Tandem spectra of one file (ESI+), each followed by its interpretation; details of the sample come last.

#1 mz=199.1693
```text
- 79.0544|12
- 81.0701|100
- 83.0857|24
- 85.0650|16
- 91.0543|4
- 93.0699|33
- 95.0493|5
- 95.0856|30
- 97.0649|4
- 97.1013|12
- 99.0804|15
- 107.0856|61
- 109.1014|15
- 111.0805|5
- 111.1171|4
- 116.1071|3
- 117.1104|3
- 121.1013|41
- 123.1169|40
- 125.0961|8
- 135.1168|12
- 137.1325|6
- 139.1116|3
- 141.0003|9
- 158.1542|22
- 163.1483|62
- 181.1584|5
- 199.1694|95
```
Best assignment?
Ion formula C12H23O2+; adduct and structure open. (p = 1.00). tR 9.9 min.

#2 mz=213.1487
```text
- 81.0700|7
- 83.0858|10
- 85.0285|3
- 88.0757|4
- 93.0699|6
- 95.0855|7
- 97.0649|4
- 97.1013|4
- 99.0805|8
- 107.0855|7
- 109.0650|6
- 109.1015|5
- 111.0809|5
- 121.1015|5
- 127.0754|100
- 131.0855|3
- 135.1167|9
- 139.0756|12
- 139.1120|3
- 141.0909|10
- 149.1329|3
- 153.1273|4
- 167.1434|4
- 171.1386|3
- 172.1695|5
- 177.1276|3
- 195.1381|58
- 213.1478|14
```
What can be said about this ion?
Ion formula C12H21O3+; adduct and structure open. (p = 1.00). tR 9.9 min.

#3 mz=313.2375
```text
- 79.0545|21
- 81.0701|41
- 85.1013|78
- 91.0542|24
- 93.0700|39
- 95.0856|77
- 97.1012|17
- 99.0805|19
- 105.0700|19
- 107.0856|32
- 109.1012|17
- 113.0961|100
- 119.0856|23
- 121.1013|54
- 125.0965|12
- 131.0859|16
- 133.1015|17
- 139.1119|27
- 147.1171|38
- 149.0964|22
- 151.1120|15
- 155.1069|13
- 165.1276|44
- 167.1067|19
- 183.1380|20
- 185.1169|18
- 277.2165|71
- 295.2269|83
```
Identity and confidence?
Ion formula C18H33O4+; adduct and structure open. (p = 0.99). tR 10.0 min.
Candidates for C18H32O4 [M+H]+, with the chance of each: 0.13 10,12-dioxooctadecanoic acid, CCCCCCC(=O)CC(=O)CCCCCCCCC(=O)O | 0.87 other

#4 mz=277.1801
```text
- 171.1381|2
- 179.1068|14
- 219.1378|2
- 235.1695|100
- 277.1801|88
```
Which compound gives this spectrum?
Ion formula C17H25O3+; adduct and structure open. (p = 0.99). tR 10.0 min.

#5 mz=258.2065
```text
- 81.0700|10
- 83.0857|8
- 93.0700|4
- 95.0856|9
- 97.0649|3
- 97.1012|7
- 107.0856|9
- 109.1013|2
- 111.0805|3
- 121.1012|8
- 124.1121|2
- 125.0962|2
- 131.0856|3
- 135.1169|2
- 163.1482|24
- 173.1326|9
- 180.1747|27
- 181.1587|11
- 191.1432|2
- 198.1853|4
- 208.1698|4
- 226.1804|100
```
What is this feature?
Main product ions: 226.1804 C13H24NO2+, 180.1747 C12H22N+. Ion formula C14H28NO3+; adduct and structure open. (p = 1.00). tR 10.0 min.

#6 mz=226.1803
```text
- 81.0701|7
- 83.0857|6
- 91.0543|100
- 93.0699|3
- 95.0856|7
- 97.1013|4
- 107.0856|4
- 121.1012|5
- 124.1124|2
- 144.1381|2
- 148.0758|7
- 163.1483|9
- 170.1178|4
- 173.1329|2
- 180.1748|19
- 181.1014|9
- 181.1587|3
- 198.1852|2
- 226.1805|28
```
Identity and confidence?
Ion formula C13H24NO2+; adduct and structure open. (p = 0.96) Possibly an in-source product of scan 5. tR 10.0 min.

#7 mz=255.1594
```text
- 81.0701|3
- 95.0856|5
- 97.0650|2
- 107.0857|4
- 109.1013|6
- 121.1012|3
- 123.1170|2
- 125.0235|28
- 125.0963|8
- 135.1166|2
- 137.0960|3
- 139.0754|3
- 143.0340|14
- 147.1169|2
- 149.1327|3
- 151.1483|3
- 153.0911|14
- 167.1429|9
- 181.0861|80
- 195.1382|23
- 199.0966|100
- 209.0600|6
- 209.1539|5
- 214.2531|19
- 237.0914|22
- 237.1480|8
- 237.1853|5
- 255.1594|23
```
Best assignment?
Ion formula C14H23O4+; adduct and structure open. (p = 0.99). tR 10.1 min.

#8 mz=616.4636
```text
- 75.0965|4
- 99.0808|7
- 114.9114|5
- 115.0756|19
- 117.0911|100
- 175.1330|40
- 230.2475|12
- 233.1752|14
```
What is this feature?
PPG (10), CC(O)COC(C)COC(C)COC(C)COC(C)COC(C)COC(C)COC(C)COC(C)COC(C)CO or a close isomer (C30H62O11, [M+NH4]+). (p = 0.93). tR 10.1 min.
Candidates for C30H62O11 [M+NH4]+, with the chance of each: 0.47 PPG (10), CC(O)COC(C)COC(C)COC(C)COC(C)COC(C)COC(C)COC(C)COC(C)COC(C)CO | 0.10 CC(O)COC(C)COC(C)COC(C)COC(C)COCC(C)OCC(C)OCC(C)OCC(C)OCC(C)O | 0.43 other

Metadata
Source given for the study: environmental samples
Acquired on: Q Exactive
Sample: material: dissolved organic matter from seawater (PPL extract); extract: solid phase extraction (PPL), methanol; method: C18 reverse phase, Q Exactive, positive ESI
Project: Lab ETNP 2017 and 2018
Tags: DOM, marine metabolomes
Repository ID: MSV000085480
